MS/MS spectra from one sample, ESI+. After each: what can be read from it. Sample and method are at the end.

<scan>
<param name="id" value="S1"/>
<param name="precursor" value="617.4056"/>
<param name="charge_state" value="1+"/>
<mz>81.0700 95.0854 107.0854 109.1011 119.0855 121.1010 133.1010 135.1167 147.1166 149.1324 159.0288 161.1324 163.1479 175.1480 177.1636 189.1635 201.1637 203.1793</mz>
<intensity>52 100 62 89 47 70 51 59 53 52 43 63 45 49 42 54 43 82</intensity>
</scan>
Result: Peaks explained: 109.1011 C8H13+, 95.0854 C7H11+. Level 3: related to the [M+H]+ ion of a known compound, CC(=O)OCC1(C)C(OC(C)=O)CCC2(C)CC3CCC4C(=CC(=O)C5C(C)(C)C(OC(C)=O)CCC45C)CC3(C)CC21, with +H2O (+18.0106 Da). Ion formula C36H57O8+. Likely change: water added: a hydrated form, or a less dehydrated ion of the same compound. Retention time: 5.0 min.

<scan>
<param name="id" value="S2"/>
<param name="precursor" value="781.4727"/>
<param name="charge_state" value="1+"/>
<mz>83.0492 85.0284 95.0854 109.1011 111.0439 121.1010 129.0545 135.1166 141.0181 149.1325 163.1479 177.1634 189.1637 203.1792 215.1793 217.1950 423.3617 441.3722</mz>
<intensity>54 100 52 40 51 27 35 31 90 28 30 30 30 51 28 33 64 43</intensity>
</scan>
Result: Ion C42H69O13+, likely [M+H]+ of C42H68O13; structure open. (p = 0.91). Retention time: 5.0 min.

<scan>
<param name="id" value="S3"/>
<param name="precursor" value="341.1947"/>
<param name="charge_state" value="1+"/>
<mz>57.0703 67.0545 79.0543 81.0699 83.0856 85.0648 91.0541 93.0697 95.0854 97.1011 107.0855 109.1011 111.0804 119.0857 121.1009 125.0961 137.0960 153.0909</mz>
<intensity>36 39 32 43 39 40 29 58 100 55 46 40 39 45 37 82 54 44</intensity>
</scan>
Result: Main product ions: 125.0961 C8H13O+, 95.0854 C7H11+, 93.0697 C7H9+. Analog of 1,5,9-trihydroxy-5,7,7-trimethyl-4,5a,6,8,8a,9-hexahydro-1H-azuleno[5,6-c]furan-3-one (CC1(C)CC2C(O)C3=C(CC(C)(O)C2C1)C(=O)OC3O); mass difference +58.0419, +C3H6O. That gives C18H28O6 ([M+H]+). The link is tentative. Retention time: 5.1 min.

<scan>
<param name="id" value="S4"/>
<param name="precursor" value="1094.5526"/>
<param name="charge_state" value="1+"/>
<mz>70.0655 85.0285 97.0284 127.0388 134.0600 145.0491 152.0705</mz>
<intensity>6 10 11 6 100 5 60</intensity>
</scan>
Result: Assigned ions: 152.0705 C8H10NO2+, 134.0600 C8H8NO+. The ion is C55H84NO21+. Likely class: Prenol lipids. (p = 0.92). Retention time: 5.1 min.

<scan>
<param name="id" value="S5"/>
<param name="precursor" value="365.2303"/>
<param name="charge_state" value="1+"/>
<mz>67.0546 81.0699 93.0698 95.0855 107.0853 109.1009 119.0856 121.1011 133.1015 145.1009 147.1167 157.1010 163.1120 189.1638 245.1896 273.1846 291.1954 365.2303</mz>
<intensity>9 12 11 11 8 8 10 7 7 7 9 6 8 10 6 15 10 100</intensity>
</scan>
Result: The ion is C21H33O5+. (p = 1.00). Retention time: 5.2 min.

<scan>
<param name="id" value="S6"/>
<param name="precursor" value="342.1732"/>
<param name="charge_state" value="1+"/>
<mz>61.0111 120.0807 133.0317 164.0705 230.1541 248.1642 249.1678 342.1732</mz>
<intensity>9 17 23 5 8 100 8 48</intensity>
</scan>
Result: Assigned ions: 248.1642 C15H22NO2+, 133.0317 C5H9O2S+, 120.0807 C8H10N+, 61.0111 C2H5S+. Best ion formula, uncertain: C17H28NO4S+. (p = 0.59). Retention time: 5.2 min.

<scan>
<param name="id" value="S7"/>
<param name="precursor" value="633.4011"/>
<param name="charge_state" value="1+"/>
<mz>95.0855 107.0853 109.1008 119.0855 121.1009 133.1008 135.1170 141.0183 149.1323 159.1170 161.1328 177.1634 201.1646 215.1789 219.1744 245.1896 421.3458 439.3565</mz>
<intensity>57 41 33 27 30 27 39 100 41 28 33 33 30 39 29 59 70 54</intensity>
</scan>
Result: Main product ions: 439.3565 C30H47O2+, 421.3458 C30H45O+, 245.1896 C17H25O+, 141.0183 C6H5O4+, 107.0853 C8H11+, 95.0855 C7H11+. The ion is C36H57O9+. (p = 1.00). Retention time: 5.2 min.

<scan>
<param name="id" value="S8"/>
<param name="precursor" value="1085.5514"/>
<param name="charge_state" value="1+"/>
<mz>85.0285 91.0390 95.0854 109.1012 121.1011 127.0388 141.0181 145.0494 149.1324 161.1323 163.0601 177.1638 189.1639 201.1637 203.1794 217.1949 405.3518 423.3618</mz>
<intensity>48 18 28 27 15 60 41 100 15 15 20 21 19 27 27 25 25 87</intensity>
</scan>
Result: Peaks explained: 423.3618 C30H47O+, 145.0494 C6H9O4+. The ion is C54H85O22+. (p = 0.98). Retention time: 5.2 min.

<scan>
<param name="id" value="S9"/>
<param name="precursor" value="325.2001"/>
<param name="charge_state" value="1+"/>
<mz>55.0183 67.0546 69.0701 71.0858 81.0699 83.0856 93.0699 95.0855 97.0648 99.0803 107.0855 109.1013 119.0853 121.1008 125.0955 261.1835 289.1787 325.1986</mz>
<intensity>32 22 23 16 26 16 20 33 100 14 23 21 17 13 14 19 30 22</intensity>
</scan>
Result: Fragment formulas: 289.1787 C18H25O3+, 97.0648 C6H9O+, 95.0855 C7H11+, 55.0183 C3H3O+. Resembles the [M+H-2H2O]+ spectrum of FA 18:2;O3 (m/z 293.2111); the precursor differs by +O2. Ion formula C18H29O5+. Suggests two more oxygens. The scaffold is a hypothesis. Retention time: 5.2 min.

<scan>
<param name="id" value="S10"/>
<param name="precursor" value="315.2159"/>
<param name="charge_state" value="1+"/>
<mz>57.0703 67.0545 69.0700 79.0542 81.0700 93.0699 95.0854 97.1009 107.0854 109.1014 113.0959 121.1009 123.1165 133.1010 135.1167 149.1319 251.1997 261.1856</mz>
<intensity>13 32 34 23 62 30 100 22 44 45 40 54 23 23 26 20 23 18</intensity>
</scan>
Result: Fragment formulas: 95.0854 C7H11+, 81.0700 C6H9+. The ion is C17H31O5+. (p = 1.00). Retention time: 5.3 min.

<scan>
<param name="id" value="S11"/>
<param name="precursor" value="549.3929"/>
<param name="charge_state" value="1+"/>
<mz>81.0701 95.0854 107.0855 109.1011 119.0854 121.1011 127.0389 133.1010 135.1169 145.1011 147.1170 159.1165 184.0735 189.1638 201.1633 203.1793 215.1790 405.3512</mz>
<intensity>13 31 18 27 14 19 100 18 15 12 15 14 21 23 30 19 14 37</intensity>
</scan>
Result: Peaks explained: 405.3512 C30H45+, 201.1633 C15H21+, 127.0389 C6H7O3+, 95.0854 C7H11+. The ion is C36H53O4+. Likely class: Prenol lipids. (p = 0.94). Retention time: 5.3 min.

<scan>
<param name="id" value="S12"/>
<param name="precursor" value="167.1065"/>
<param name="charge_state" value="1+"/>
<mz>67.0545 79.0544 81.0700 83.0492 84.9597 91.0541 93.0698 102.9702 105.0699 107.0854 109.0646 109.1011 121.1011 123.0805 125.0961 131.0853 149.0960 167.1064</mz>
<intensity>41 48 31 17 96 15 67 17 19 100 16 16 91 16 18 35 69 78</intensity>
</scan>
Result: Assigned ions: 149.0960 C10H13O+, 121.1011 C9H13+, 107.0854 C8H11+, 93.0698 C7H9+. The ion is C10H15O2+. (p = 1.00). Retention time: 5.4 min.

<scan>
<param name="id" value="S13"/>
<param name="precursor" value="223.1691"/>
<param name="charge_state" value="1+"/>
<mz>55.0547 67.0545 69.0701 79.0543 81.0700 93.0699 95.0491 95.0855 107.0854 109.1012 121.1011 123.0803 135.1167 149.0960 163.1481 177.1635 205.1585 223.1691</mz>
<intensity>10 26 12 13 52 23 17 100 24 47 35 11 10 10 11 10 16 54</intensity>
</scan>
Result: Fragments: 95.0855 C7H11+, 81.0700 C6H9+. Level 3: related to the [M+H]+ ion of b-Caryophyllene oxide, C=C1CCC2OC2(C)CCC2C1CC2(C)C, with +O -CH2 (+1.9793 Da). So [M+H]+ of C14H22O2. The formula is firmer than the structure. Retention time: 5.5 min.

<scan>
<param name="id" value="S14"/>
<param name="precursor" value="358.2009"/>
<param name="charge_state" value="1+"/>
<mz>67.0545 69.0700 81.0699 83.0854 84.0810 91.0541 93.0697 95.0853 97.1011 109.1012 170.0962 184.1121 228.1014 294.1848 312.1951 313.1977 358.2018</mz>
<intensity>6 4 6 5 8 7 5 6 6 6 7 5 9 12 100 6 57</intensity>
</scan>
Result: Main product ions: 312.1951 C20H26NO2+, 294.1848 C20H24NO+, 228.1014 C14H14NO2+. Best ion formula, uncertain: C21H28NO4+. (p = 0.89). Retention time: 5.5 min.

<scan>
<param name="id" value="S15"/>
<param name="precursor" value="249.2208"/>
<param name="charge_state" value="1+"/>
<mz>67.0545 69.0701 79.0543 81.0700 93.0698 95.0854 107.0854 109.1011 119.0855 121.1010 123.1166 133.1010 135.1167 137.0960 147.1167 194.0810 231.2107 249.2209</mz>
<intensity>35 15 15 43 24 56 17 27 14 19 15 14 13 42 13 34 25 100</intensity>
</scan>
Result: Peaks explained: 137.0960 C9H13O+, 95.0854 C7H11+, 81.0700 C6H9+, 67.0545 C5H7+. Level 3: related to the [M+H]+ ion of b-Caryophyllene oxide, C=C1CCC2OC2(C)CCC2C1CC2(C)C, with +C2H4 (+28.0313 Da). Formula C17H28O, [M+H]+. The link is tentative. Retention time: 5.6 min.

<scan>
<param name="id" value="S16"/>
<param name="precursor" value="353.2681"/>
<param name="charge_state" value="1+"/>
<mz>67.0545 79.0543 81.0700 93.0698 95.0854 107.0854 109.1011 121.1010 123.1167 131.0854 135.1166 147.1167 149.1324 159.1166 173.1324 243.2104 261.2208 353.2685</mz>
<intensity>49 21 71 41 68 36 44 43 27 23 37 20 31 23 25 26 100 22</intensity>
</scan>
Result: Main product ions: 261.2208 C18H29O+, 95.0854 C7H11+, 81.0700 C6H9+, 67.0545 C5H7+. The ion is C21H37O4+. Likely class: Fatty Acyls. (p = 1.00). Retention time: 5.6 min.

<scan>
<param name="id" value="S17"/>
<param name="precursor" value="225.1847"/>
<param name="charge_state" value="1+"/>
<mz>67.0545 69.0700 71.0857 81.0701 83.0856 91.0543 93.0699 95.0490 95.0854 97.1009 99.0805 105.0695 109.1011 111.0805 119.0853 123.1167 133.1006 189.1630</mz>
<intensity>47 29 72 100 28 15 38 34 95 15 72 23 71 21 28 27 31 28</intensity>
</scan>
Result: Fragments: 95.0854 C7H11+, 81.0701 C6H9+, 71.0857 C5H11+. The ion is C14H25O2+. (p = 0.99). Retention time: 5.7 min.

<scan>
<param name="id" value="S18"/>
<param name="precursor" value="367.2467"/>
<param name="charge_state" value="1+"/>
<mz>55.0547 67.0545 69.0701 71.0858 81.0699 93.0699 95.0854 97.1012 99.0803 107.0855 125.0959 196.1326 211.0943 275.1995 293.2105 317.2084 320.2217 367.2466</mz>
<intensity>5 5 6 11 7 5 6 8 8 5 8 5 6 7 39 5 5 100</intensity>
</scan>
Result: Fragments: 293.2105 C18H29O3+, 125.0959 C8H13O+, 71.0858 C5H11+. The ion is C21H35O5+. (p = 0.96). Retention time: 5.7 min.

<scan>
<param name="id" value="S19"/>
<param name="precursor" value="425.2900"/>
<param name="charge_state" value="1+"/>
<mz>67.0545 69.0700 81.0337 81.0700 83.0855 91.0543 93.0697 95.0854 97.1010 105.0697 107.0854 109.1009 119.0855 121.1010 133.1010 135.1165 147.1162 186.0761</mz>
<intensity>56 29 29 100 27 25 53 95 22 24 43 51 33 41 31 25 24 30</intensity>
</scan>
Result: Fragment formulas: 95.0854 C7H11+, 93.0697 C7H9+, 81.0700 C6H9+, 67.0545 C5H7+. The ion is C24H41O6+. (p = 1.00). Retention time: 5.8 min.

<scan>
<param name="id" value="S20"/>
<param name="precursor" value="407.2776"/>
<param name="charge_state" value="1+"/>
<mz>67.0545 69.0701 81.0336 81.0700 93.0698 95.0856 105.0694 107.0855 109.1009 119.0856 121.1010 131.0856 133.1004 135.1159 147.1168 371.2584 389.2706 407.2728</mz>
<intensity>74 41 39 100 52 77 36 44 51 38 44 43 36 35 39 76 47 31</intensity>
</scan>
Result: Main product ions: 371.2584 C24H35O3+, 109.1009 C8H13+, 95.0856 C7H11+, 93.0698 C7H9+, 81.0700 C6H9+, 67.0545 C5H7+. The ion is C24H39O5+. (p = 1.00). Retention time: 5.8 min.

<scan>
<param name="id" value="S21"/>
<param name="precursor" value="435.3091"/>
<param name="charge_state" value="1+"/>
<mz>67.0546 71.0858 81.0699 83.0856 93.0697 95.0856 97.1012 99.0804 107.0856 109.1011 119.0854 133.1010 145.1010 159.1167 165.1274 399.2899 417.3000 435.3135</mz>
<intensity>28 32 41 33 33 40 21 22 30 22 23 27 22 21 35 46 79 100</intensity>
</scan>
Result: Fragments: 417.3000 C26H41O4+, 81.0699 C6H9+. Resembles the [M+H-H2O]+ spectrum of FA 20:3 (m/z 289.2526); the precursor differs by +C6H10O4. That gives C26H43O5+. Treat the relationship as a lead only. Retention time: 5.8 min.

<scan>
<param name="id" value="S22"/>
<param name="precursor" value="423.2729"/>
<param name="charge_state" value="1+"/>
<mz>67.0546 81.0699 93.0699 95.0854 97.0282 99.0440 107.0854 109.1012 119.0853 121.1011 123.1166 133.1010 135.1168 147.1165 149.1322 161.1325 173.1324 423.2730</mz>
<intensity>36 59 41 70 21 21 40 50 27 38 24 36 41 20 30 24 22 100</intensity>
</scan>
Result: Assigned ions: 109.1012 C8H13+, 95.0854 C7H11+, 93.0699 C7H9+, 81.0699 C6H9+. The ion is C24H39O6+. (p = 0.98). Retention time: 5.8 min.

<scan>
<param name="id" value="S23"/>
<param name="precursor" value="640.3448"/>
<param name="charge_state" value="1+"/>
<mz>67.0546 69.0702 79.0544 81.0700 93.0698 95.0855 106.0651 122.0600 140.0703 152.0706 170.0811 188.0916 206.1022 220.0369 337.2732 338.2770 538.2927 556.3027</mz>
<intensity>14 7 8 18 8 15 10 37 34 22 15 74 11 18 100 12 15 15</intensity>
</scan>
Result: Fragment formulas: 337.2732 C21H37O3+, 188.0916 C8H14NO4+, 152.0706 C8H10NO2+, 140.0703 C7H10NO2+, 122.0600 C7H8NO+, 81.0700 C6H9+. Ion C29H55NO12P+, likely [M+H]+ of C29H54NO12P; structure open. (p = 0.92). Retention time: 5.9 min.
Candidates for C29H54NO12P [M+H]+, with the chance of each: 0.39 CCCCCC=CCC=CCCCCCCCC(=O)OCC(O)COP(=O)(O)OCCNCC1(O)OCC(O)C(O)C1O; 0.27 CCCCCC=CCC=CCCCCCCCC(=O)OC(CO)COP(=O)(O)OCCNCC1(O)OCC(O)C(O)C1O; 0.06 Hexosyl LPE 18:2, CCCCCC=CCC=CCCCCCCCC(=O)OC(CO)COP(=O)(O)OCCNC1OC(CO)C(O)C(O)C1O; 0.28 other

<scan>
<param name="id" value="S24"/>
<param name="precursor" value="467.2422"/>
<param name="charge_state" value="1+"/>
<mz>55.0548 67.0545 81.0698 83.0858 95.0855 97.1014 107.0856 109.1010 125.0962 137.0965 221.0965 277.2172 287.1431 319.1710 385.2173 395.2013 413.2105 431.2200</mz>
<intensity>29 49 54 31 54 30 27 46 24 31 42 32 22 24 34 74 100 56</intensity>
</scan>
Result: Main product ions: 431.2200 C28H31O4+, 413.2105 C28H29O3+, 395.2013 C28H27O2+, 95.0855 C7H11+, 81.0698 C6H9+, 67.0545 C5H7+. Best ion formula, uncertain: C28H35O6+. (p = 0.53). Retention time: 5.9 min.

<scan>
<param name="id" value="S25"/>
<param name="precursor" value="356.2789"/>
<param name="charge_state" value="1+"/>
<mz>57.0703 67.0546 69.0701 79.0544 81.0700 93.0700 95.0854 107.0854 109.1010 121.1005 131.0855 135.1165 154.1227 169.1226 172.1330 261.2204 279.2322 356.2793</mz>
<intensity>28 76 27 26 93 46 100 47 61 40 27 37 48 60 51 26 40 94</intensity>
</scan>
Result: The ion is C20H38NO4+. (p = 1.00). Retention time: 5.9 min.

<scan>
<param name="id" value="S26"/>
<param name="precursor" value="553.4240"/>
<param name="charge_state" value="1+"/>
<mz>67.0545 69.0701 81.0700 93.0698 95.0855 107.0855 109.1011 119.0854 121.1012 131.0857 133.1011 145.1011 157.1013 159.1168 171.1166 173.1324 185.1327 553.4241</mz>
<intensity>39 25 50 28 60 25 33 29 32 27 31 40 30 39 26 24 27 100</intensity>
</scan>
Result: Fragments: 159.1168 C12H15+, 145.1011 C11H13+, 109.1011 C8H13+, 95.0855 C7H11+, 81.0700 C6H9+, 67.0545 C5H7+. Best ion formula, uncertain: C36H57O4+. (p = 0.52). Retention time: 6.0 min.

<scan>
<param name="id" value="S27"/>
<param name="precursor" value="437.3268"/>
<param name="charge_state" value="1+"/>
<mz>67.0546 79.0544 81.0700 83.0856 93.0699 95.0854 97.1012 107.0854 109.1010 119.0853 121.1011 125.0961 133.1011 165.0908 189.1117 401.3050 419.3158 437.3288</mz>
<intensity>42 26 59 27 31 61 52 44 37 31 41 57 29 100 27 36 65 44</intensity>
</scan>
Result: Main product ions: 419.3158 C26H43O4+, 165.0908 C10H13O2+. Level 4: C26H45O5+. Retention time: 6.0 min.

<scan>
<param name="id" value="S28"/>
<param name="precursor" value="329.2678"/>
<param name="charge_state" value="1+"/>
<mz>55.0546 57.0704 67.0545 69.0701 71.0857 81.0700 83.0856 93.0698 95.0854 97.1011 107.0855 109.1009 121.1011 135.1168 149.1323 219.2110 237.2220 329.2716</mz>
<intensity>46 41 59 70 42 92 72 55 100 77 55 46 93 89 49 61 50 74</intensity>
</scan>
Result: Main product ions: 121.1011 C9H13+, 95.0854 C7H11+, 81.0700 C6H9+. [M+H]+ of MG 16:1, C19H36O4; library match, given at the level the spectrum supports. Double-bond position and branching are not determined. Retention time: 6.0 min.

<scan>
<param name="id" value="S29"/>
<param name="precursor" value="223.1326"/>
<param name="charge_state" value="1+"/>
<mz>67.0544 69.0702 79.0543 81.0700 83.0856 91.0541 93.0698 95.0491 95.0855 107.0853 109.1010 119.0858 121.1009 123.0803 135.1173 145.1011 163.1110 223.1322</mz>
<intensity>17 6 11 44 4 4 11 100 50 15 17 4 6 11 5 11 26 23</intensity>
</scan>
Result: The ion is C13H19O3+. (p = 0.99). Retention time: 6.0 min.

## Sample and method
Source given for the study: C57BL/6N
Instrument: Q Exactive
Material: control food
Latitude and longitude as deposited: 42.06 N, 87.67 W
Time: post stress
Extract: methanol-water (1:1)
Method: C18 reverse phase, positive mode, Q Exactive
Title: ONR Primary - Stool
Repository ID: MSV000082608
